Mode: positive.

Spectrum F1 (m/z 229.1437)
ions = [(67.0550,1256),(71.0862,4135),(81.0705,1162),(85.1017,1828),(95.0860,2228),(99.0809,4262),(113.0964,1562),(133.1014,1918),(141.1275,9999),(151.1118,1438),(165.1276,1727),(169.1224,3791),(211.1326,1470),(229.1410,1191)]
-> Composition C12H21O4+; not identified further. Retention 5.2 min.
Peak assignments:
67.0550 C5H7+
71.0862 C5H11+
81.0705 C6H9+
85.1017 C6H13+
95.0860 C7H11+
99.0809 C6H11O+
113.0964 C7H13O+
133.1014 C10H13+
141.1275 C9H17O+
151.1118 C10H15O+
165.1276 C11H17O+
169.1224 C10H17O2+
211.1326 C12H19O3+

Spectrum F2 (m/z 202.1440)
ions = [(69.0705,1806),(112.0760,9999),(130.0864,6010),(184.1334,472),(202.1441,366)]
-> Composition C10H20NO3+; not identified further. Class: Piperidines. Retention 5.2 min.
Peak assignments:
69.0705 C5H9+
112.0760 C6H10NO+
130.0864 C6H12NO2+
184.1334 C10H18NO2+
202.1441 C10H20NO3+ precursor

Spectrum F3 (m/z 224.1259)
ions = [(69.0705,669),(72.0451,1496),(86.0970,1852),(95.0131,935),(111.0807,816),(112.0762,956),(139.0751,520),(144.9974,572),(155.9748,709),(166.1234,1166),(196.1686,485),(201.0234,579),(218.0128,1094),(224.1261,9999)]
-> C10H19NNaO3+; most likely C10H19NO3 as [M+Na]+. No structure assigned. Class: Piperidines. This ion alone may not settle the call. Retention 5.2 min.
Peak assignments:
69.0705 C5H9+
72.0451 C3H6NO+
86.0970 C5H12N+
95.0131 C5H3O2+
111.0807 C7H11O+
112.0762 C6H10NO+
139.0751 C8H11O2+
166.1234 C10H16NO+
224.1261 C10H19NNaO3+ precursor

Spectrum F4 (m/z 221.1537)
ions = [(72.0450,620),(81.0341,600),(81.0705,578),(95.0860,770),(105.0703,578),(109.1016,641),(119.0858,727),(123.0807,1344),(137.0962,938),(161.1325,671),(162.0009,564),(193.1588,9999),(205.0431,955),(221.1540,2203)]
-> Composition C14H21O2+; not identified further. Retention 5.2 min.
Peak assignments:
81.0341 C5H5O+
81.0705 C6H9+
95.0860 C7H11+
105.0703 C8H9+
109.1016 C8H13+
119.0858 C9H11+
123.0807 C8H11O+
137.0962 C9H13O+
161.1325 C12H17+
193.1588 C13H21O+
221.1540 C14H21O2+ precursor

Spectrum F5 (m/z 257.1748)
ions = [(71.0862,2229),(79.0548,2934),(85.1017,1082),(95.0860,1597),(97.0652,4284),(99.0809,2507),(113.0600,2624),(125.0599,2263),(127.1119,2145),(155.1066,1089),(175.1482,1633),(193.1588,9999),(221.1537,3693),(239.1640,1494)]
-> C14H25O4+; most likely C14H24O4 as [M+H]+. No structure assigned. Retention 5.2 min.
Peak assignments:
71.0862 C5H11+
79.0548 C6H7+
85.1017 C6H13+
95.0860 C7H11+
97.0652 C6H9O+
99.0809 C6H11O+
113.0600 C6H9O2+
125.0599 C7H9O2+
127.1119 C8H15O+
155.1066 C9H15O2+
175.1482 C13H19+
193.1588 C13H21O+
221.1537 C14H21O2+
239.1640 C14H23O3+

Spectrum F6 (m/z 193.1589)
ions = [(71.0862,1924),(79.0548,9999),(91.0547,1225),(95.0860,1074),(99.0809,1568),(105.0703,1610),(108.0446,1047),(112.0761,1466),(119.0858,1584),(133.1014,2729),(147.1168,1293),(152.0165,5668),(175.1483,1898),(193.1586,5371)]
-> Composition C13H21O+; not identified further. Retention 5.3 min.
Peak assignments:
71.0862 C5H11+
79.0548 C6H7+
91.0547 C7H7+
95.0860 C7H11+
99.0809 C6H11O+
105.0703 C8H9+
119.0858 C9H11+
133.1014 C10H13+
147.1168 C11H15+
175.1483 C13H19+
193.1586 C13H21O+ precursor

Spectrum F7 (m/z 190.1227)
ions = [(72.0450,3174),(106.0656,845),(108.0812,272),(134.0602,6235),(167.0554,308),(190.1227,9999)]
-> Composition C12H16NO+; not identified further. Possibly formed in the source. Retention 5.3 min.
Peak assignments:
72.0450 C3H6NO+
106.0656 C7H8N+
108.0812 C7H10N+
134.0602 C8H8NO+
190.1227 C12H16NO+ precursor

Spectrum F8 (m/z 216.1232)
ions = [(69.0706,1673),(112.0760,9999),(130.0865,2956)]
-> Composition C10H18NO4+; not identified further. Class: Piperidines. Retention 5.3 min.
Peak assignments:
69.0706 C5H9+
112.0760 C6H10NO+
130.0865 C6H12NO2+

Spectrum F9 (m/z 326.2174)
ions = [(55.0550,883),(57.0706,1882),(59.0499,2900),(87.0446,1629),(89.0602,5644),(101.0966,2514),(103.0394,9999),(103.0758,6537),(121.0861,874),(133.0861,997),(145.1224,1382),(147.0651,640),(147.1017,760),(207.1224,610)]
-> C14H32NO7+; most likely C14H28O7 as [M+NH4]+. No structure assigned. Retention 5.3 min.
Peak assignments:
55.0550 C4H7+
57.0706 C4H9+
59.0499 C3H7O+
87.0446 C4H7O2+
89.0602 C4H9O2+
101.0966 C6H13O+
103.0394 C4H7O3+
103.0758 C5H11O2+
121.0861 C5H13O3+
133.0861 C6H13O3+
145.1224 C8H17O2+
147.0651 C6H11O4+
147.1017 C7H15O3+
207.1224 C9H19O5+
Candidates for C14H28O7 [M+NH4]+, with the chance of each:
0.46 2-[2-[2-[2-(2-butoxyethoxy)ethoxy]ethoxy]ethoxy]acetic acid, CCCCOCCOCCOCCOCCOCC(=O)O
0.54 other

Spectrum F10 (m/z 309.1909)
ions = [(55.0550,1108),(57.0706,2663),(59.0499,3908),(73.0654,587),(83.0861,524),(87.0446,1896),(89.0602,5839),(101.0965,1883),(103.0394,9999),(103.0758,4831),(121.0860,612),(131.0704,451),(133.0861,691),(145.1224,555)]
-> C14H29O7+; most likely C14H28O7 as [M+H]+. No structure assigned. Retention 5.3 min.
Peak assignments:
55.0550 C4H7+
57.0706 C4H9+
59.0499 C3H7O+
73.0654 C4H9O+
83.0861 C6H11+
87.0446 C4H7O2+
89.0602 C4H9O2+
101.0965 C6H13O+
103.0394 C4H7O3+
103.0758 C5H11O2+
121.0860 C5H13O3+
131.0704 C6H11O3+
133.0861 C6H13O3+
145.1224 C8H17O2+
Candidates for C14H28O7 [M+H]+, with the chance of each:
0.41 2-[2-[2-[2-(2-butoxyethoxy)ethoxy]ethoxy]ethoxy]acetic acid, CCCCOCCOCCOCCOCCOCC(=O)O
0.59 other

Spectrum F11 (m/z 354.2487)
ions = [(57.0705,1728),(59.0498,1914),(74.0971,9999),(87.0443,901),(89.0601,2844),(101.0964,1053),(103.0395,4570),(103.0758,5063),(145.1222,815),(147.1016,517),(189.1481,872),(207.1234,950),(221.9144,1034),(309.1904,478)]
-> Composition C16H36NO7+; not identified further. Retention 5.3 min.
Peak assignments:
57.0705 C4H9+
59.0498 C3H7O+
87.0443 C4H7O2+
89.0601 C4H9O2+
101.0964 C6H13O+
103.0395 C4H7O3+
103.0758 C5H11O2+
145.1222 C8H17O2+
147.1016 C7H15O3+
189.1481 C10H21O3+
207.1234 C9H19O5+

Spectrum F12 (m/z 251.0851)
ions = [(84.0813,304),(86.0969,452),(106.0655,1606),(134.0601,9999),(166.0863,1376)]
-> C12H15N2O2S+; most likely C12H14N2O2S as [M+H]+. No structure assigned. Retention 5.3 min.
Peak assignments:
106.0655 C7H8N+
134.0601 C8H8NO+
166.0863 C9H12NO2+
Candidates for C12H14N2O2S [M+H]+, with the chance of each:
0.17 CN(C(=O)NC1CCSC1=O)c1ccccc1 (in silico)
0.83 other

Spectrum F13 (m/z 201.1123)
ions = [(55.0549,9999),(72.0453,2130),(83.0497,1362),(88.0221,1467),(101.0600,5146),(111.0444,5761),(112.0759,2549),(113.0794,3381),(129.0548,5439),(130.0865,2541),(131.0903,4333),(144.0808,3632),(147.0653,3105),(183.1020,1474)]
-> Composition C10H17O4+; not identified further. Retention 5.3 min.
Peak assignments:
55.0549 C4H7+
83.0497 C5H7O+
101.0600 C5H9O2+
111.0444 C6H7O2+
129.0548 C6H9O3+
147.0653 C6H11O4+
183.1020 C10H15O3+

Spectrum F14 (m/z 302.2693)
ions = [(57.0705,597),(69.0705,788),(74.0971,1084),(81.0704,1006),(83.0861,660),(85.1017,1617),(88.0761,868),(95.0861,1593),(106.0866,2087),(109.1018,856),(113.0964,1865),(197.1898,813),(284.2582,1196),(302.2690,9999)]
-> Composition C17H36NO3+; not identified further. Retention 5.3 min.
Peak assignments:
57.0705 C4H9+
69.0705 C5H9+
81.0704 C6H9+
83.0861 C6H11+
85.1017 C6H13+
95.0861 C7H11+
109.1018 C8H13+
113.0964 C7H13O+
197.1898 C13H25O+
302.2690 C17H36NO3+ precursor

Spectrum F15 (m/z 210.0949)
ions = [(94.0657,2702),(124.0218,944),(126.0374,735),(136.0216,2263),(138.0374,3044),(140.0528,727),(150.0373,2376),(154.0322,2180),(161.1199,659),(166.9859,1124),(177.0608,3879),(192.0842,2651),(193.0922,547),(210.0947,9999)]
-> Best ion formula, uncertain: C11H16NOS+. Retention 5.4 min.
Peak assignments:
94.0657 C6H8N+
124.0218 C6H6NS+
126.0374 C6H8NS+
136.0216 C7H6NS+
138.0374 C7H8NS+
140.0528 C7H10NS+
150.0373 C8H8NS+
154.0322 C7H8NOS+
161.1199 C11H15N+•
177.0608 C10H11NS+•
192.0842 C11H14NS+
193.0922 C11H15NS+•
210.0947 C11H16NOS+ precursor

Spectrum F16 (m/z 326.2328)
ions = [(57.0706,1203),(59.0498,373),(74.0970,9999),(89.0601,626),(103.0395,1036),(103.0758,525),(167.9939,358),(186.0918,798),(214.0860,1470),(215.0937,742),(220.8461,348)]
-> Composition C18H32NO4+; not identified further. Retention 5.4 min.
Peak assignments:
57.0706 C4H9+
74.0970 C4H12N+
103.0395 C4H7O3+
103.0758 C5H11O2+

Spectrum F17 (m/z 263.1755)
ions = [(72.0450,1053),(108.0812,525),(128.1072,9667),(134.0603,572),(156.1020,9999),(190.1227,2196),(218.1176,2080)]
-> Composition C15H23N2O2+; not identified further. Class: Benzene and substituted derivatives. Retention 5.4 min.
Peak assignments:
72.0450 C3H6NO+
108.0812 C7H10N+
128.1072 C7H14NO+
134.0603 C8H8NO+
156.1020 C8H14NO2+
190.1227 C12H16NO+
218.1176 C13H16NO2+

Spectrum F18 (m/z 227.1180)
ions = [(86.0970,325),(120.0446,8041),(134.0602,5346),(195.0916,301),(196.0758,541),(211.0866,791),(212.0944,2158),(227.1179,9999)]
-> Composition C14H15N2O+; not identified further. Retention 5.4 min.
Peak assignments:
120.0446 C7H6NO+
134.0602 C8H8NO+
196.0758 C13H10NO+
211.0866 C13H11N2O+
212.0944 C13H12N2O+•
227.1179 C14H15N2O+ precursor

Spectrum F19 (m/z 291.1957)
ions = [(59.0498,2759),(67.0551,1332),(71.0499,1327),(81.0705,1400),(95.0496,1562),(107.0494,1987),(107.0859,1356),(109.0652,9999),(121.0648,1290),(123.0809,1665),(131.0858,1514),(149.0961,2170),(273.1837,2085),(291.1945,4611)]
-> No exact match. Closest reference: FA 18:3;O2 ([M+H-H2O]+ 293.2111), shifted by -2.0157 (-H2). That gives C18H27O3+. The formula is firmer than the structure. Retention 5.4 min.
Peak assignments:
67.0551 C5H7+
71.0499 C4H7O+
81.0705 C6H9+
95.0496 C6H7O+
107.0494 C7H7O+
107.0859 C8H11+
109.0652 C7H9O+
121.0648 C8H9O+
123.0809 C8H11O+
131.0858 C10H11+
149.0961 C10H13O+
291.1945 C18H27O3+ precursor

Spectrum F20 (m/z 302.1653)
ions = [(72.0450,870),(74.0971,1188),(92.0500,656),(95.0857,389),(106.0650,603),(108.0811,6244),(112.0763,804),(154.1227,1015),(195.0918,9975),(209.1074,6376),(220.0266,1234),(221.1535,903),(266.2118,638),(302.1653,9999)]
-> C20H20N3+; most likely C20H19N3 as [M+H]+. No structure assigned. Retention 5.4 min.
Peak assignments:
74.0971 C4H12N+
92.0500 C6H6N+
106.0650 C7H8N+
108.0811 C7H10N+
195.0918 C13H11N2+
209.1074 C14H13N2+
302.1653 C20H20N3+ precursor
Candidates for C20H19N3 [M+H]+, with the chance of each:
0.38 2-(4-methylphenyl)-1,3-diphenylguanidine, Cc1ccc(N=C(Nc2ccccc2)Nc2ccccc2)cc1
0.12 CC1=CC(=C(c2ccc(N)cc2)c2ccc(N)cc2)C=CC1=N
0.03 rosanilin free base, Cc1cc(C(=C2C=CC(=N)C=C2)c2ccc(N)cc2)ccc1N
0.47 other

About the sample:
MS platform: Q Exactive HF
Preparation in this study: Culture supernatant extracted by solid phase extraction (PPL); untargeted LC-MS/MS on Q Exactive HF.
Run details: material: culture supernatant; extract: solid phase extraction (PPL)
Data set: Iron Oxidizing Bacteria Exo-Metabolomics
Tags: Non-targeted Metabolomics, Iron Oxidizing Bacteria, Exo-Metabolome
MassIVE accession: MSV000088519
